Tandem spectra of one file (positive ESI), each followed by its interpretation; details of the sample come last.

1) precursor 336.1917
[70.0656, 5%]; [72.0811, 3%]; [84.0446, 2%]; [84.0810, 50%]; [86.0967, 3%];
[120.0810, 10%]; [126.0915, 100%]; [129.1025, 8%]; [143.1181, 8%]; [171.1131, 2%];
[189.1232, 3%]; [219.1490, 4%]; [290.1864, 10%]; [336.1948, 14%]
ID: Ion C17H26N3O4+, likely [M+H]+ of C17H25N3O4; structure open. Likely class: Carboxylic acids and derivatives. Confidence 0.93. RT = 93 s.
Peaks: 336.1948: C17H26N3O4+ precursor | 290.1864: C16H24N3O2+ (CH2O2 lost) | 143.1181: C7H15N2O+ (C10H11NO3 lost) | 129.1025: C6H13N2O+ | 126.0915: C7H12NO+ | 120.0810: C8H10N+ | 84.0810: C5H10N+ | 70.0656: C4H8N+
Chance of each structure for C17H25N3O4 [M+H]+: CC(=O)NCCCCC(N)C(=O)NC(Cc1ccccc1)C(=O)O (in silico) 0.22 | none of these 0.78

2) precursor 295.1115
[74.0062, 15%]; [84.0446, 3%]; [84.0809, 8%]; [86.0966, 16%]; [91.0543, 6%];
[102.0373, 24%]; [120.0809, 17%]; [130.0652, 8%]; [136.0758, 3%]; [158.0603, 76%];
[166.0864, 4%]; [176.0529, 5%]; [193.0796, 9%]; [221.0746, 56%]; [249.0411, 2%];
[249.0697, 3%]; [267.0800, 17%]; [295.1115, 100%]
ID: Tentative composition C14H19N2O3S+. Confidence 0.53. RT = 79 s.
Peaks: 295.1115: C14H19N2O3S+ precursor | 267.0800: C12H15N2O3S+ (C2H4 lost) | 221.0746: C11H13N2OS+ (C3H6O2 lost) | 193.0796: C10H13N2S+ (C4H6O3 lost) | 176.0529: C10H10NS+ (C4H9NO3 lost) | 166.0864: C9H12NO2+ (C5H7NOS lost) | 158.0603: C10H8NO+ (C4H11NO2S lost) | 136.0758: C8H10NO+ (C6H9NO2S lost) | 130.0652: C9H8N+ (C5H11NO3S lost) | 120.0809: C8H10N+ (C6H9NO3S lost) | 102.0373: C4H8NS+ (C10H11NO3 lost) | 91.0543: C7H7+ | 86.0966: C5H12N+ | 84.0809: C5H10N+ | 74.0062: C2H4NS+

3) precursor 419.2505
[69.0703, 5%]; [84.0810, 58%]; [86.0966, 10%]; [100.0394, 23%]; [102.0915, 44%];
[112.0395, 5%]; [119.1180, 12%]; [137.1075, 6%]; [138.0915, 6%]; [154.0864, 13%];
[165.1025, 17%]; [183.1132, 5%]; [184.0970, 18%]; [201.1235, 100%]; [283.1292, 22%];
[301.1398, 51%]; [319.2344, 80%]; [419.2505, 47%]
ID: Ion formula C18H35N4O7+; adduct and structure open. Likely class: Fatty Acyls. Confidence 0.99. RT = 87 s.
Peaks: 419.2505: C18H35N4O7+ precursor | 319.2344: C14H31N4O4+ (C4H4O3 lost) | 301.1398: C13H21N2O6+ (C5H14N2O lost) | 201.1235: C9H17N2O3+ | 184.0970: C9H14NO3+ | 183.1132: C9H15N2O2+ | 165.1025: C9H13N2O+ | 154.0864: C8H12NO2+ | 138.0915: C8H12NO+ | 137.1075: C8H13N2+ | 119.1180: C5H15N2O+ | 112.0395: C5H6NO2+ | 102.0915: C5H12NO+ | 100.0394: C4H6NO2+ | 86.0966: C5H12N+ | 84.0810: C5H10N+ | 69.0703: C5H9+

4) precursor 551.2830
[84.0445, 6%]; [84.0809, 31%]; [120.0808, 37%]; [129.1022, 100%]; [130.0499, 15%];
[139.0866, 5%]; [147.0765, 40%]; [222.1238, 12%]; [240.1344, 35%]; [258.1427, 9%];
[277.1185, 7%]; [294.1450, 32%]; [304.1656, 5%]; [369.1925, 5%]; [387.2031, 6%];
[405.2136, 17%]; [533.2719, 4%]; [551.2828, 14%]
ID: Ion C25H39N6O8+, likely [M+H]+ of C25H38N6O8; structure open. Likely class: Polypeptides. Confidence 1.00. RT = 72 s.
Peaks: 551.2828: C25H39N6O8+ precursor | 533.2719: C25H37N6O7+ (H2O lost) | 405.2136: C20H29N4O5+ (C5H10N2O3 lost) | 387.2031: C20H27N4O4+ (C5H12N2O4 lost) | 369.1925: C20H25N4O3+ (C5H14N2O5 lost) | 304.1656: C16H22N3O3+ | 294.1450: C14H20N3O4+ | 277.1185: C14H17N2O4+ | 240.1344: C11H18N3O3+ | 222.1238: C11H16N3O2+ | 147.0765: C5H11N2O3+ | 139.0866: C7H11N2O+ | 130.0499: C5H8NO3+ | 129.1022: C6H13N2O+ | 120.0808: C8H10N+ | 84.0809: C5H10N+ | 84.0445: C4H6NO+
Chance of each structure for C25H38N6O8 [M+H]+: NCCCCC(NC(=O)C(N)CCC(=O)O)C(=O)NC(Cc1ccccc1)C(=O)NC(CCC(N)=O)C(=O)O (in silico) 0.21 | none of these 0.79

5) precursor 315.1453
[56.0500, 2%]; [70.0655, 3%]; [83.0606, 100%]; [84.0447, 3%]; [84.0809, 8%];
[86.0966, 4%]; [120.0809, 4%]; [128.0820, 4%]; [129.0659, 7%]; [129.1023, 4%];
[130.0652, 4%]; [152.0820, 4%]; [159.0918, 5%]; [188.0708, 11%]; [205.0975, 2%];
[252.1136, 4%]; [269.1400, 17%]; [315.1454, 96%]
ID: Ion C16H19N4O3+, likely [M+H]+ of C16H18N4O3; structure open. Likely class: Carboxylic acids and derivatives. Confidence 0.91. RT = 84 s.
Peaks: 315.1454: C16H19N4O3+ precursor | 269.1400: C15H17N4O+ (CH2O2 lost) | 188.0708: C11H10NO2+ (C5H9N3O lost) | 159.0918: C10H11N2+ (C6H8N2O3 lost) | 129.0659: C5H9N2O2+ (C11H10N2O lost) | 128.0820: C5H10N3O+ (C11H9NO2 lost) | 120.0809: C8H10N+ (C8H9N3O3 lost) | 84.0809: C5H10N+ | 83.0606: C4H7N2+
Chance of each structure: NC1=NC(C(=O)NC(Cc2c[nH]c3ccccc23)C(=O)O)CC1 as [M+H]+ (in silico) 0.07 | Glutaminyl-tryptophan, NC(=O)CCC(N)C(=O)NC(Cc1c[nH]c2ccccc12)C(=O)O as [M+H-H2O]+ 0.04 | none of these 0.89

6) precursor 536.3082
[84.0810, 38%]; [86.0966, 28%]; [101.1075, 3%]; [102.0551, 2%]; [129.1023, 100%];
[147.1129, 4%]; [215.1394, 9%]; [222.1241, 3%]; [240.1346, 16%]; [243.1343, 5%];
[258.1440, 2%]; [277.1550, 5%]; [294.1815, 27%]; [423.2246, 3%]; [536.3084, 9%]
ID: Ion C26H42N5O7+, likely [M+H]+ of C26H41N5O7; structure open. Confidence 0.97. RT = 91 s.
Peaks: 536.3084: C26H42N5O7+ precursor | 294.1815: C15H24N3O3+ | 277.1550: C15H21N2O3+ | 243.1343: C11H19N2O4+ | 240.1346: C11H18N3O3+ | 215.1394: C10H19N2O3+ | 147.1129: C6H15N2O2+ | 129.1023: C6H13N2O+ | 86.0966: C5H12N+ | 84.0810: C5H10N+
Chance of each structure for C26H41N5O7 [M+H]+: CCC(C)C(N)C(=O)NC(CCC(=O)O)C(=O)NC(CCCCN)C(=O)NC(Cc1ccccc1)C(=O)O (in silico) 0.20 | none of these 0.80

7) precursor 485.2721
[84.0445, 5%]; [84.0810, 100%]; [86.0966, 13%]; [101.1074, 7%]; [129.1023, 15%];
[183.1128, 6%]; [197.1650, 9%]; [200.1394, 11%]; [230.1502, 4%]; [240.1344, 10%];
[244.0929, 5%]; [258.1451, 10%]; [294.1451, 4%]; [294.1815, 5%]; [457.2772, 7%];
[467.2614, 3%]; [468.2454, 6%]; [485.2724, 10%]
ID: Ion C21H37N6O7+, likely [M+H]+ of C21H36N6O7; structure open. Confidence 0.98. RT = 82 s.
Peaks: 485.2724: C21H37N6O7+ precursor | 468.2454: C21H34N5O7+ (NH3 lost) | 457.2772: C20H37N6O6+ (CO lost) | 294.1815: C15H24N3O3+ (C6H13N3O4 lost) | 258.1451: C11H20N3O4+ | 244.0929: C9H14N3O5+ | 240.1344: C11H18N3O3+ | 200.1394: C9H18N3O2+ | 197.1650: C11H21N2O+ | 183.1128: C9H15N2O2+ | 129.1023: C6H13N2O+ | 101.1074: C5H13N2+ | 86.0966: C5H12N+ | 84.0810: C5H10N+ | 84.0445: C4H6NO+

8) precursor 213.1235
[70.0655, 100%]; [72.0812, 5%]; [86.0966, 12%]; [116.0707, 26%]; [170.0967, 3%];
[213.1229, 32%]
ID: Ion C10H17N2O3+, likely [M+H]+ of C10H16N2O3; structure open. Likely class: Carboxylic acids and derivatives. Confidence 1.00. RT = 76 s.
Peaks: 213.1229: C10H17N2O3+ precursor | 116.0707: C5H10NO2+ (C5H7NO lost) | 86.0966: C5H12N+ (C5H5NO3 lost) | 72.0812: C4H10N+ (C6H7NO3 lost) | 70.0655: C4H8N+ (C6H9NO3 lost)
Chance of each structure for C10H16N2O3 [M+H]+: Pro-Pro, O=C(O)C1CCCN1C(=O)C1CCCN1 0.36 | none of these 0.64

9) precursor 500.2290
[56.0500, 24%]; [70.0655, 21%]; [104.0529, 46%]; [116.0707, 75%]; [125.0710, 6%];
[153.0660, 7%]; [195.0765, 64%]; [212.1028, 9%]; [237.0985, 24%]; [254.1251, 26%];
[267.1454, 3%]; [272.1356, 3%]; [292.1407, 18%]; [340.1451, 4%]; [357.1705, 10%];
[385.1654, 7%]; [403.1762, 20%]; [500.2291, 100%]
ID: Ion C20H34N7O6S+, likely [M+H]+ of C20H33N7O6S; structure open. Confidence 0.91. RT = 81 s.
Peaks: 500.2291: C20H34N7O6S+ precursor | 403.1762: C15H27N6O5S+ (C5H7NO lost) | 385.1654: C15H25N6O4S+ (C5H9NO2 lost) | 357.1705: C14H25N6O3S+ (C6H9NO3 lost) | 340.1451: C14H22N5O3S+ (C6H12N2O3 lost) | 292.1407: C13H18N5O3+ | 272.1356: C10H18N5O4+ | 267.1454: C12H19N4O3+ | 254.1251: C10H16N5O3+ | 237.0985: C10H13N4O3+ | 212.1028: C9H14N3O3+ | 195.0765: C9H11N2O3+ | 153.0660: C7H9N2O2+ | 125.0710: C6H9N2O+ | 116.0707: C5H10NO2+ | 104.0529: C4H10NS+ | 70.0655: C4H8N+ | 56.0500: C3H6N+

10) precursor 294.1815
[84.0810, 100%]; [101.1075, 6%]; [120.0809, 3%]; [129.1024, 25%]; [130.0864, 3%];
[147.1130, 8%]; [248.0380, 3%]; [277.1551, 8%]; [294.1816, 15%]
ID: Ion formula C15H24N3O3+; adduct and structure open. Likely class: Carboxylic acids and derivatives. Confidence 1.00. RT = 89 s.
Peaks: 294.1816: C15H24N3O3+ precursor | 277.1551: C15H21N2O3+ (NH3 lost) | 147.1130: C6H15N2O2+ (C9H9NO lost) | 129.1024: C6H13N2O+ (C9H11NO2 lost) | 101.1075: C5H13N2+ (C10H11NO3 lost) | 84.0810: C5H10N+

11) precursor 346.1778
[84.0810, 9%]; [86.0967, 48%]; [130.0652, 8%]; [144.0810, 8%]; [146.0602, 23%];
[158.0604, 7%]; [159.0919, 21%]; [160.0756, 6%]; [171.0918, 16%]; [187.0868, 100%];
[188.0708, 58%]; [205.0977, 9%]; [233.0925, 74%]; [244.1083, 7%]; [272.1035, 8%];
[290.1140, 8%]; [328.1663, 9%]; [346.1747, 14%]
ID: Ion C18H24N3O4+, likely [M+H]+ of C18H23N3O4; structure open. Likely class: Carboxylic acids and derivatives. Confidence 0.88. RT = 97 s.
Peaks: 346.1747: C18H24N3O4+ precursor | 328.1663: C18H22N3O3+ (H2O lost) | 290.1140: C14H16N3O4+ (C4H8 lost) | 272.1035: C14H14N3O3+ (C4H10O lost) | 244.1083: C13H14N3O2+ (C5H10O2 lost) | 233.0925: C12H13N2O3+ (C6H11NO lost) | 205.0977: C11H13N2O2+ (C7H11NO2 lost) | 188.0708: C11H10NO2+ (C7H14N2O2 lost) | 187.0868: C11H11N2O+ (C7H13NO3 lost) | 171.0918: C11H11N2+ (C7H13NO4 lost) | 160.0756: C10H10NO+ (C8H14N2O3 lost) | 159.0919: C10H11N2+ (C8H13NO4 lost) | 158.0604: C10H8NO+ (C8H16N2O3 lost) | 146.0602: C9H8NO+ | 144.0810: C10H10N+ | 130.0652: C9H8N+ | 86.0967: C5H12N+ | 84.0810: C5H10N+

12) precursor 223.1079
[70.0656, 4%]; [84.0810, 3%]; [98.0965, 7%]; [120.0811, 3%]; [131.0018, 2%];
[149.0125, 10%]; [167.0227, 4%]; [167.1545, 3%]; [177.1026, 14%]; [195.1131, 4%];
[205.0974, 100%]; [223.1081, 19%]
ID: Ion C11H15N2O3+, likely [M+H]+ of C11H14N2O3; structure open. Confidence 0.90. RT = 75 s.
Peaks: 223.1081: C11H15N2O3+ precursor | 205.0974: C11H13N2O2+ (H2O lost) | 195.1131: C10H15N2O2+ (CO lost) | 177.1026: C10H13N2O+ (CH2O2 lost) | 98.0965: C6H12N+ (C5H3NO3 lost)

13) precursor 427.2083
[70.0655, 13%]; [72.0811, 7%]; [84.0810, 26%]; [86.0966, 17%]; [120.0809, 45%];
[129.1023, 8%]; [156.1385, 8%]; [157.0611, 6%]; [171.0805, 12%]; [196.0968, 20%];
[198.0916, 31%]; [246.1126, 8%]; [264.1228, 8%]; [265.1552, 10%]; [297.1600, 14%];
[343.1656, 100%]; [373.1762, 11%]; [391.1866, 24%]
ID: Ion C20H31N2O8+, likely [M+H]+ of C20H30N2O8; structure open. Likely class: Carboxylic acids and derivatives. Confidence 0.98. RT = 78 s.
Peaks: 391.1866: C20H27N2O6+ (2 H2O lost) | 373.1762: C20H25N2O5+ (3 H2O lost) | 343.1656: C19H23N2O4+ (CH8O4 lost) | 297.1600: C18H21N2O2+ (C2H10O6 lost) | 265.1552: C14H21N2O3+ (C6H10O5 lost) | 264.1228: C14H18NO4+ (C6H13NO4 lost) | 246.1126: C14H16NO3+ (C6H15NO5 lost) | 198.0916: C13H12NO+ | 196.0968: C10H14NO3+ | 171.0805: C12H11O+ | 157.0611: C6H9N2O3+ | 156.1385: C9H18NO+ | 129.1023: C6H13N2O+ | 120.0809: C8H10N+ | 86.0966: C5H12N+ | 84.0810: C5H10N+ | 72.0811: C4H10N+ | 70.0655: C4H8N+
Chance of each structure for C20H30N2O8 [M+H]+: CC(C)C(NC(=O)C(Cc1ccccc1)NCC(=O)C(O)C(O)C(O)CO)C(=O)O (in silico) 0.13 | none of these 0.87

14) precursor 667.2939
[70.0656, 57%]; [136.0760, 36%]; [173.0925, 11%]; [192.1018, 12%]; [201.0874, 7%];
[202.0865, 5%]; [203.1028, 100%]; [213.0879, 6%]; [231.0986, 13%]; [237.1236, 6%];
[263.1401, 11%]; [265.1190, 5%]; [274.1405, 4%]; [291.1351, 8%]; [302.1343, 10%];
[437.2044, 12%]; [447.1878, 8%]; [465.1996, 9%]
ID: Ion C29H43N6O12+, likely [M+H]+ of C29H42N6O12; structure open. Likely class: Polypeptides. Confidence 0.98. RT = 80 s.
Peaks: 437.2044: C20H29N4O7+ | 302.1343: C12H20N3O6+ | 274.1405: C11H20N3O5+ | 263.1401: C14H19N2O3+ | 237.1236: C12H17N2O3+ | 203.1028: C8H15N2O4+ | 202.0865: C12H12NO2+ | 201.0874: C8H13N2O4+ | 192.1018: C11H14NO2+ | 173.0925: C7H13N2O3+ | 136.0760: C8H10NO+ | 70.0656: C4H8N+

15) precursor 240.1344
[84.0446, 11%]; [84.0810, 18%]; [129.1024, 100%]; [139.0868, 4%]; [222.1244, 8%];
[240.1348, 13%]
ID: Ion formula C11H18N3O3+; adduct and structure open. Likely class: Carboxylic acids and derivatives. Confidence 0.91. RT = 90 s.
Peaks: 240.1348: C11H18N3O3+ precursor | 222.1244: C11H16N3O2+ (H2O lost) | 129.1024: C6H13N2O+ (C5H5NO2 lost) | 84.0810: C5H10N+ (C6H8N2O3 lost) | 84.0446: C4H6NO+ (C7H12N2O2 lost)

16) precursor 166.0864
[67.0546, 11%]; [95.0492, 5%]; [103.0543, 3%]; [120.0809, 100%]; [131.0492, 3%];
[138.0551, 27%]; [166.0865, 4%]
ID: Ion C9H12NO2+, likely [M+H]+ of C9H11NO2; structure open. Confidence 0.96. RT = 73 s.
Peaks: 166.0865: C9H12NO2+ precursor | 138.0551: C7H8NO2+ (C2H4 lost) | 120.0809: C8H10N+ (CH2O2 lost) | 95.0492: C6H7O+ (C3H5NO lost) | 67.0546: C5H7+ (C4H5NO2 lost)
Chance of each structure for C9H11NO2 [M+H]+: Phenylalanine, NC(Cc1ccccc1)C(=O)O 0.49 | none of these 0.51

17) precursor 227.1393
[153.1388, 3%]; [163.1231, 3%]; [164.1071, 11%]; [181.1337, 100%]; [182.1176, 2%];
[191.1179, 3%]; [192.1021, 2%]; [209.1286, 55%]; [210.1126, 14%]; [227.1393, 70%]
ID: Ion C11H19N2O3+, likely [M+H]+ of C11H18N2O3; structure open. Confidence 0.97. RT = 87 s.
Peaks: 227.1393: C11H19N2O3+ precursor | 210.1126: C11H16NO3+ (NH3 lost) | 209.1286: C11H17N2O2+ (H2O lost) | 181.1337: C10H17N2O+ (CH2O2 lost) | 164.1071: C10H14NO+ (CH5NO2 lost)

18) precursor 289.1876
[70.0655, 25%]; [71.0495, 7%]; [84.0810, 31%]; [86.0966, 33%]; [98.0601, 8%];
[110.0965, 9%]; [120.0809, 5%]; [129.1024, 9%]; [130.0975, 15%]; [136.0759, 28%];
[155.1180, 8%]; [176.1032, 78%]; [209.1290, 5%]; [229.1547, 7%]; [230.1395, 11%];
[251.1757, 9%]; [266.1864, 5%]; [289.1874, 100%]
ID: Ion C12H25N4O4+, likely [M+H]+ of C12H24N4O4; structure open. Likely class: Carboxylic acids and derivatives. Confidence 0.95. RT = 81 s.
Peaks: 289.1874: C12H25N4O4+ precursor | 230.1395: C11H20NO4+ (CH5N3 lost) | 229.1547: C11H21N2O3+ (CH4N2O lost) | 209.1290: C11H17N2O2+ (CH8N2O2 lost) | 176.1032: C6H14N3O3+ (C6H11NO lost) | 155.1180: C8H15N2O+ (C4H10N2O3 lost) | 136.0759: C8H10NO+ (C4H15N3O3 lost) | 130.0975: C5H12N3O+ (C7H13NO3 lost) | 129.1024: C6H13N2O+ (C6H12N2O3 lost) | 120.0809: C8H10N+ (C4H15N3O4 lost) | 110.0965: C7H12N+ (C5H13N3O4 lost) | 98.0601: C5H8NO+ (C7H17N3O3 lost) | 86.0966: C5H12N+ | 84.0810: C5H10N+ | 71.0495: C4H7O+ | 70.0655: C4H8N+

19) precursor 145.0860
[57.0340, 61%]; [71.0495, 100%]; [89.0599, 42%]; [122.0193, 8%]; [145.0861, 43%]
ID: Ion formula C7H13O3+; adduct and structure open. Confidence 1.00. RT = 71 s.
Peaks: 145.0861: C7H13O3+ precursor | 89.0599: C4H9O2+ (C3H4O lost) | 71.0495: C4H7O+ (C3H6O2 lost) | 57.0340: C3H5O+ (C4H8O2 lost)
Chance of each structure: 1-butyrylglycerol, CCCC(=O)OCC(O)CO as [M+H-H2O]+ 0.30 | [(2R)-oxiran-2-yl]methyl butanoate, CCCC(=O)OCC1CO1 as [M+H]+ 0.05 | none of these 0.65

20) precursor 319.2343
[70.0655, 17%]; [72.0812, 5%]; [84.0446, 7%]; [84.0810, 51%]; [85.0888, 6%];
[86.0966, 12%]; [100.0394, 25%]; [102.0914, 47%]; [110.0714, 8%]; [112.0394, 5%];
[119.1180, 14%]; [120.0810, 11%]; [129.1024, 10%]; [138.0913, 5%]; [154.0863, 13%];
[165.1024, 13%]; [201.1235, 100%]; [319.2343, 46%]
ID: Ion C14H31N4O4+, likely [M+H]+ of C14H30N4O4; structure open. Confidence 0.91. RT = 86 s.
Peaks: 319.2343: C14H31N4O4+ precursor | 201.1235: C9H17N2O3+ (C5H14N2O lost) | 165.1024: C9H13N2O+ (C5H18N2O3 lost) | 154.0863: C8H12NO2+ (C6H19N3O2 lost) | 138.0913: C8H12NO+ (C6H19N3O3 lost) | 129.1024: C6H13N2O+ (C8H18N2O3 lost) | 120.0810: C8H10N+ (C6H21N3O4 lost) | 119.1180: C5H15N2O+ | 112.0394: C5H6NO2+ | 110.0714: C5H8N3+ | 102.0914: C5H12NO+ | 100.0394: C4H6NO2+ | 86.0966: C5H12N+ | 84.0810: C5H10N+ | 84.0446: C4H6NO+ | 72.0812: C4H10N+ | 70.0655: C4H8N+
Chance of each structure for C14H30N4O4 [M+H]+: NCCCCCN(O)C(=O)CCC(=O)NCCCCCNO (in silico) 0.17 | NCCCCCN(O)C(=O)CCC(=O)N(O)CCCCCN (in silico) 0.04 | none of these 0.79

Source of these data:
Source given for the study: Bacteria
Mass spectrometer: Q Exactive
Strain: JB182
Dataset: Cheese culture extracts 20190516
Keywords: cheese, bacteria, siderophore
MassIVE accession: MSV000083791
